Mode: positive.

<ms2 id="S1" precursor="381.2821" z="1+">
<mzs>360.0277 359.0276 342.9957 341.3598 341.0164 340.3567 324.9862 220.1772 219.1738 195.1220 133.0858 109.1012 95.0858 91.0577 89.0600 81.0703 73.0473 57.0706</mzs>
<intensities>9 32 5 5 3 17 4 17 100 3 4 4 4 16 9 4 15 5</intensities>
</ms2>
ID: Not annotated. Retention 3554 s.

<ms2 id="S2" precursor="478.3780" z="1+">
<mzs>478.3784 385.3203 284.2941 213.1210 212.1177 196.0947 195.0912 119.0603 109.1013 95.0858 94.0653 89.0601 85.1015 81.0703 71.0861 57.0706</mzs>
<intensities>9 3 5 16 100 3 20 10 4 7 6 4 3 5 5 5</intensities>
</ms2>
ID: Likely formula C31H47N3O ([M+H]+, ion C31H48N3O+). Retention 3556 s.
Possible structures for C31H47N3O [M+H]+ (probability): 20% CCCCCCCCCCCCCCCCCC(=O)NC(=Nc1ccccc1)Nc1ccccc1 (in silico); 80% none of these
Peak formulas, by exact mass: 478.3784: C31H48N3O+ precursor; 212.1177: C13H14N3+; 195.0912: C13H11N2+; 119.0603: C7H7N2+; 109.1013: C8H13+; 95.0858: C7H11+; 94.0653: C6H8N+; 81.0703: C6H9+; 71.0861: C5H11+; 57.0706: C4H9+

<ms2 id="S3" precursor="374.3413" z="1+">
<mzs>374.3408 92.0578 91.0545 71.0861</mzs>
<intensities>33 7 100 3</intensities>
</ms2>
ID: The ion is C25H44NO+. Retention 3556 s.
Peak formulas, by exact mass: 374.3408: C25H44NO+ precursor; 91.0545: C7H7+

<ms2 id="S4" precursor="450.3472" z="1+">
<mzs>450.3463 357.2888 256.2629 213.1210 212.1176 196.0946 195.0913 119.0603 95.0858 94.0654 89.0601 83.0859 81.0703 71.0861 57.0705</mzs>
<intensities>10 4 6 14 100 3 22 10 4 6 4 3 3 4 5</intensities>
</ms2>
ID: Likely formula C29H43N3O ([M+H]+, ion C29H44N3O+). Retention 3556 s.
Possible structures for C29H43N3O [M+H]+ (probability): 22% CCCCCCCCCCCCCCCC(=O)NC(=Nc1ccccc1)Nc1ccccc1 (in silico); 78% none of these
Peak formulas, by exact mass: 450.3463: C29H44N3O+ precursor; 256.2629: C16H34NO+; 212.1176: C13H14N3+; 195.0913: C13H11N2+; 119.0603: C7H7N2+; 95.0858: C7H11+; 94.0654: C6H8N+; 57.0705: C4H9+

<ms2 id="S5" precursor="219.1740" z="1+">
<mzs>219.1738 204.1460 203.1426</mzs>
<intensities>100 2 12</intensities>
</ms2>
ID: The ion is C15H23O+. May be an in-source fragment. Retention 3558 s.
Peak formulas, by exact mass: 219.1738: C15H23O+ precursor; 203.1426: C14H19O+ (CH4 lost)

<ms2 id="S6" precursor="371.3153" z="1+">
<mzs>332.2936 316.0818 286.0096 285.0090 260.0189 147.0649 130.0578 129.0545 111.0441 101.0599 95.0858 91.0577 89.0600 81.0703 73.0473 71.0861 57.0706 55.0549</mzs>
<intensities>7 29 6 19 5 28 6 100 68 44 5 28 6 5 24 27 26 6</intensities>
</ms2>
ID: The ion is C22H43O4+. Retention 3558 s.
Peak formulas, by exact mass: 147.0649: C6H11O4+; 129.0545: C6H9O3+; 111.0441: C6H7O2+; 101.0599: C5H9O2+; 95.0858: C7H11+; 81.0703: C6H9+; 71.0861: C5H11+; 57.0706: C4H9+; 55.0549: C4H7+

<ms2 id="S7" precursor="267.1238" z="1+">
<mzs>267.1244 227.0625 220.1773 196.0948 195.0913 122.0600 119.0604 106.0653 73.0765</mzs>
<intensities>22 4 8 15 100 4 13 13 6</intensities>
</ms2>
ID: Best formula C15H14N4O as [M+H]+; not identified further. Retention 3559 s.
Peak formulas, by exact mass: 267.1244: C15H15N4O+ precursor; 195.0913: C13H11N2+ (C2H4N2O lost); 119.0604: C7H7N2+; 106.0653: C7H8N+; 73.0765: C3H9N2+

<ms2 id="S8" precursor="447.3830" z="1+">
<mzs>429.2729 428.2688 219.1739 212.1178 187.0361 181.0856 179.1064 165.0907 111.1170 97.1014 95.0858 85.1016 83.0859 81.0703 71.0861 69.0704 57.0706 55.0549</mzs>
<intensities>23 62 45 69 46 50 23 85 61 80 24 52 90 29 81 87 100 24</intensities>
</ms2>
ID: The ion is C29H51O3+. Retention 3561 s.
Possible structures for C29H50O3 [M+H]+ (probability): 30% Tocopherylquinone, CC1=C(C)C(=O)C(CCC(C)(O)CCCC(C)CCCC(C)CCCC(C)C)=C(C)C1=O; 16% Cc1c(O)c(C)c2c(c1CO)OC(C)(CCCC(C)CCCC(C)CCCC(C)C)CC2; 10% CC1=C(C)C2(O)OC(C)(CCCC(C)CCCC(C)CCCC(C)C)CCC2=C(C)C1=O; 7% CC1=C(C)C2=C(CCC(C)(CCCC(C)CCCC(C)CCCC(C)C)O2)C(C)(O)C1=O; 6% Cc1c(C)c2c(c(C)c1OO)CCC(C)(CCCC(C)CCCC(C)CCCC(C)C)O2; 31% none of these
Peak formulas, by exact mass: 219.1739: C15H23O+; 181.0856: C10H13O3+; 179.1064: C11H15O2+; 165.0907: C10H13O2+; 111.1170: C8H15+; 97.1014: C7H13+; 95.0858: C7H11+; 85.1016: C6H13+; 83.0859: C6H11+; 81.0703: C6H9+; 71.0861: C5H11+; 69.0704: C5H9+; 57.0706: C4H9+; 55.0549: C4H7+

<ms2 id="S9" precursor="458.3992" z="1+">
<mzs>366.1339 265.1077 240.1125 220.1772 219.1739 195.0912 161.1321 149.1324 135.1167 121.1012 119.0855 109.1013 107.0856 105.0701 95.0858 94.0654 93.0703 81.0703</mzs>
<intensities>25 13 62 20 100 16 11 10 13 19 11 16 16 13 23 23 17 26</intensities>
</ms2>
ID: The ion is C30H52NO2+. Retention 3562 s.
Peak formulas, by exact mass: 219.1739: C15H23O+; 161.1321: C12H17+; 149.1324: C11H17+; 135.1167: C10H15+; 121.1012: C9H13+; 119.0855: C9H11+; 109.1013: C8H13+; 107.0856: C8H11+; 105.0701: C8H9+; 95.0858: C7H11+; 93.0703: C7H9+; 81.0703: C6H9+

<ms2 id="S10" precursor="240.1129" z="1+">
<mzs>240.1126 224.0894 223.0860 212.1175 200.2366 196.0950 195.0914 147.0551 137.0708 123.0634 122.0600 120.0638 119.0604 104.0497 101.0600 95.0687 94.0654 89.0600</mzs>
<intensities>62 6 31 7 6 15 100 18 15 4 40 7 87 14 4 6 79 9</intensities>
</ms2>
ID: Likely formula C14H13N3O ([M+H]+, ion C14H14N3O+). Retention 3562 s.
Peak formulas, by exact mass: 240.1126: C14H14N3O+ precursor; 223.0860: C14H11N2O+ (NH3 lost); 212.1175: C13H14N3+ (CO lost); 195.0914: C13H11N2+ (CH3NO lost); 147.0551: C8H7N2O+ (C6H7N lost); 137.0708: C7H9N2O+; 122.0600: C7H8NO+; 119.0604: C7H7N2+; 104.0497: C7H6N+; 94.0654: C6H8N+

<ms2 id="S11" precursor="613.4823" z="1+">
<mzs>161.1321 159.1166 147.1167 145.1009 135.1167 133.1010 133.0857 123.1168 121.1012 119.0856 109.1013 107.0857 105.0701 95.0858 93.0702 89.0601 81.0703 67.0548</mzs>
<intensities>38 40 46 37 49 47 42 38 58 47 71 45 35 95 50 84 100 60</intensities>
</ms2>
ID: Ion formula probably C39H65O5+. Retention 3564 s.
Peak formulas, by exact mass: 161.1321: C12H17+; 159.1166: C12H15+; 147.1167: C11H15+; 145.1009: C11H13+; 135.1167: C10H15+; 133.1010: C10H13+; 123.1168: C9H15+; 121.1012: C9H13+; 119.0856: C9H11+; 109.1013: C8H13+; 107.0857: C8H11+; 105.0701: C8H9+; 95.0858: C7H11+; 93.0702: C7H9+; 81.0703: C6H9+; 67.0548: C5H7+

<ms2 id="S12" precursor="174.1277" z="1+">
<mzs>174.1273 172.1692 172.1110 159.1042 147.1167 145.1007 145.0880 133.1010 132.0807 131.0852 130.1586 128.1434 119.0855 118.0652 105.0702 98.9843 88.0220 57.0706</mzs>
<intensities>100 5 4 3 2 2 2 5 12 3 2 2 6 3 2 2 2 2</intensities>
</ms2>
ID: The ion is C12H16N+. Retention 3565 s.
Peak formulas, by exact mass: 174.1273: C12H16N+ precursor; 159.1042: C11H13N+•; 147.1167: C11H15+ (HCN lost); 145.1007: C11H13+ (CH3N lost); 145.0880: C10H11N+•; 133.1010: C10H13+ (C2H3N lost); 132.0807: C9H10N+ (C3H6 lost); 131.0852: C10H11+ (C2H5N lost); 119.0855: C9H11+ (C3H5N lost); 118.0652: C8H8N+ (C4H8 lost); 105.0702: C8H9+ (C4H7N lost); 57.0706: C4H9+

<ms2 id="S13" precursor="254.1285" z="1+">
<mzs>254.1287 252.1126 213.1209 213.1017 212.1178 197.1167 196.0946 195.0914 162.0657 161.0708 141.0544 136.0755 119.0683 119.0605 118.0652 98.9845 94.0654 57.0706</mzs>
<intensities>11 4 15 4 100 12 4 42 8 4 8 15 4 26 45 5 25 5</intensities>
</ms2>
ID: Likely formula C15H15N3O ([M+H]+, ion C15H16N3O+). Class: Benzene and substituted derivatives. Retention 3565 s.
Possible structures for C15H15N3O [M+H]+ (probability): 14% N-(N,N'-diphenylcarbamimidoyl)acetamide, CC(=O)NC(=Nc1ccccc1)Nc1ccccc1; 4% CC(=O)N(C(N)=Nc1ccccc1)c1ccccc1 (in silico); 82% none of these
Peak formulas, by exact mass: 254.1287: C15H16N3O+ precursor; 212.1178: C13H14N3+ (C2H2O lost); 195.0914: C13H11N2+ (C2H5NO lost); 162.0657: C8H8N3O+ (C7H8 lost); 136.0755: C8H10NO+; 119.0605: C7H7N2+; 118.0652: C8H8N+; 94.0654: C6H8N+; 57.0706: C4H9+

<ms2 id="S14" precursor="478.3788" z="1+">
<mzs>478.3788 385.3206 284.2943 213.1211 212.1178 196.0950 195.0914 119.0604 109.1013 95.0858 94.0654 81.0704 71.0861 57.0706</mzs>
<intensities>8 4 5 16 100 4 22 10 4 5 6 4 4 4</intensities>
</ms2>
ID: Likely formula C31H47N3O ([M+H]+, ion C31H48N3O+). Retention 3567 s.
Possible structures for C31H47N3O [M+H]+ (probability): 20% CCCCCCCCCCCCCCCCCC(=O)NC(=Nc1ccccc1)Nc1ccccc1 (in silico); 80% none of these
Peak formulas, by exact mass: 478.3788: C31H48N3O+ precursor; 284.2943: C18H38NO+; 212.1178: C13H14N3+; 195.0914: C13H11N2+; 119.0604: C7H7N2+; 95.0858: C7H11+; 94.0654: C6H8N+; 81.0704: C6H9+; 71.0861: C5H11+; 57.0706: C4H9+

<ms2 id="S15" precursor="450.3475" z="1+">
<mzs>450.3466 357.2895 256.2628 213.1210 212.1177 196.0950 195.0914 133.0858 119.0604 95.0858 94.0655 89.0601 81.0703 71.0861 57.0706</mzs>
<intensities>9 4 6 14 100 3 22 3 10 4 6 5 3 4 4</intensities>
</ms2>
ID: Likely formula C29H43N3O ([M+H]+, ion C29H44N3O+). Retention 3567 s.
Possible structures for C29H43N3O [M+H]+ (probability): 22% CCCCCCCCCCCCCCCC(=O)NC(=Nc1ccccc1)Nc1ccccc1 (in silico); 78% none of these
Peak formulas, by exact mass: 450.3466: C29H44N3O+ precursor; 357.2895: C23H37N2O+ (C6H7N lost); 256.2628: C16H34NO+; 212.1177: C13H14N3+; 195.0914: C13H11N2+; 119.0604: C7H7N2+; 94.0655: C6H8N+; 57.0706: C4H9+

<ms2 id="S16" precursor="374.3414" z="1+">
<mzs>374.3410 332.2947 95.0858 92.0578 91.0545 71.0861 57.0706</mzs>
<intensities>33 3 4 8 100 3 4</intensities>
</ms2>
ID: The ion is C25H44NO+. Class: Fatty Acyls. Retention 3567 s.
Peak formulas, by exact mass: 374.3410: C25H44NO+ precursor; 91.0545: C7H7+

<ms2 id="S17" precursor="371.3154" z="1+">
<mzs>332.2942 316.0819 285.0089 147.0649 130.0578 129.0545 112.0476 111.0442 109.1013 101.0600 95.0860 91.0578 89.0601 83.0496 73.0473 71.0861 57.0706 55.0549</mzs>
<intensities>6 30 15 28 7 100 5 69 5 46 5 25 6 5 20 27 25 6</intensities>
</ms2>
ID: The ion is C22H43O4+. Retention 3569 s.
Peak formulas, by exact mass: 147.0649: C6H11O4+; 129.0545: C6H9O3+; 111.0442: C6H7O2+; 109.1013: C8H13+; 101.0600: C5H9O2+; 95.0860: C7H11+; 83.0496: C5H7O+; 71.0861: C5H11+; 57.0706: C4H9+; 55.0549: C4H7+

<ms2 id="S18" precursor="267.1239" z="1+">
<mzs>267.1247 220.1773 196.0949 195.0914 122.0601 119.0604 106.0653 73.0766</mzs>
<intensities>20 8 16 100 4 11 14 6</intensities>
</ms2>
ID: Formula only (level 4): C15H14N4O, [M+H]+. Retention 3570 s.
Peak formulas, by exact mass: 267.1247: C15H15N4O+ precursor; 195.0914: C13H11N2+ (C2H4N2O lost); 119.0604: C7H7N2+; 106.0653: C7H8N+; 73.0766: C3H9N2+

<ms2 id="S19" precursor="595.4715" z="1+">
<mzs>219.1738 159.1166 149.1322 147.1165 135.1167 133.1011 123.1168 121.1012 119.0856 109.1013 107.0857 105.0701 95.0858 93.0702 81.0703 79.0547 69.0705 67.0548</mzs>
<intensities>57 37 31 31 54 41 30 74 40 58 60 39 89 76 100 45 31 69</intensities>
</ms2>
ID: The ion is C39H63O4+. Retention 3571 s.
Peak formulas, by exact mass: 219.1738: C15H23O+; 159.1166: C12H15+; 149.1322: C11H17+; 147.1165: C11H15+; 135.1167: C10H15+; 133.1011: C10H13+; 123.1168: C9H15+; 121.1012: C9H13+; 119.0856: C9H11+; 109.1013: C8H13+; 107.0857: C8H11+; 105.0701: C8H9+; 95.0858: C7H11+; 93.0702: C7H9+; 81.0703: C6H9+; 79.0547: C6H7+; 69.0705: C5H9+; 67.0548: C5H7+

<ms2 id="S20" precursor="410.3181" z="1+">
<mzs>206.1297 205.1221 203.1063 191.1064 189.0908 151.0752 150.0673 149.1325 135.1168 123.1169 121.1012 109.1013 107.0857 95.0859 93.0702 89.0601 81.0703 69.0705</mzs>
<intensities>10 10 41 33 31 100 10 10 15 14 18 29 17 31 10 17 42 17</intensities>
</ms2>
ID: The ion is best explained as C28H42O2+. Retention 3571 s.
Peak formulas, by exact mass: 205.1221: C13H17O2+; 203.1063: C13H15O2+; 191.1064: C12H15O2+; 189.0908: C12H13O2+; 151.0752: C9H11O2+; 150.0673: C9H10O2+•; 149.1325: C11H17+; 135.1168: C10H15+; 123.1169: C9H15+; 121.1012: C9H13+; 109.1013: C8H13+; 107.0857: C8H11+; 95.0859: C7H11+; 93.0702: C7H9+; 81.0703: C6H9+; 69.0705: C5H9+

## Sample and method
Sample origin: Nelumbo nucifera
Acquired on: Q Exactive
Study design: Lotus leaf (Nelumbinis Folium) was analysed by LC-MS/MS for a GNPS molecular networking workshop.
Run details: method: Q Exactive; material: leaf
Title: Workshop molecular network
MassIVE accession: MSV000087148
